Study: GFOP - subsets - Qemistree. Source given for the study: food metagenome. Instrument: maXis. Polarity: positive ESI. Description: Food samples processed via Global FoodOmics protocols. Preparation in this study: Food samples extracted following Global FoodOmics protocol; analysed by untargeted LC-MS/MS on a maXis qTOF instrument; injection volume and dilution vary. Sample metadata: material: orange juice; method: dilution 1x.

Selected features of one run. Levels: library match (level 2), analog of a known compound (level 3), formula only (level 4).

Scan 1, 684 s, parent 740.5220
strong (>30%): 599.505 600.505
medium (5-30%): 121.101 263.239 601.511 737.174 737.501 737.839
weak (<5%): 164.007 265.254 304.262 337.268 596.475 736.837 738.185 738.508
phosphatidylethanolamine; PE 36:4; C41H74NO8P; [M+H]+.
Peak assignments: m/z 599.505 C39H67O4+ | m/z 121.101 C9H13+

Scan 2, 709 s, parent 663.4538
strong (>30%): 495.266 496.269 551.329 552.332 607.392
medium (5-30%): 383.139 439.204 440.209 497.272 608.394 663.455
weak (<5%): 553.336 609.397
Level 2: Tris(2,4-di-tert-butylphenyl)phosphate | C42H63O4P | [M+H]+ | CC(C)(C)c1ccc(OP(=O)(Oc2ccc(C(C)(C)C)cc2C(C)(C)C)Oc2ccc(C(C)(C)C)cc2C(C)(C)C)c(C(C)(C)C)c1. Compound class: Organic acids and derivatives / Organic phosphoric acids and derivatives.
Peak assignments: m/z 663.455 C42H64O4P+ precursor | m/z 607.392 C38H56O4P+ | m/z 551.329 C34H48O4P+ | m/z 495.266 C30H40O4P+ | m/z 439.204 C26H32O4P+

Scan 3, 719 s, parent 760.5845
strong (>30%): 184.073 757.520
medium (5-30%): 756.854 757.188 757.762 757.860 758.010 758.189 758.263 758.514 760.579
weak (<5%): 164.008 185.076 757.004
Level 3: PC 34:1 | C42H82NO8P | [M+H]+.
Peak assignments: m/z 760.579 C42H83NO8P+ precursor | m/z 184.073 C5H15NO4P+

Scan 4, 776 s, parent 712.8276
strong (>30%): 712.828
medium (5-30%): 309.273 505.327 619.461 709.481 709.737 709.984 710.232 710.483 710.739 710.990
Not annotated.

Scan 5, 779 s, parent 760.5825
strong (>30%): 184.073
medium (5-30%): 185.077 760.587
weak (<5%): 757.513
Level 3: PC 34:1 | C42H82NO8P | [M+H]+.
Peak assignments: m/z 760.587 C42H83NO8P+ precursor | m/z 184.073 C5H15NO4P+
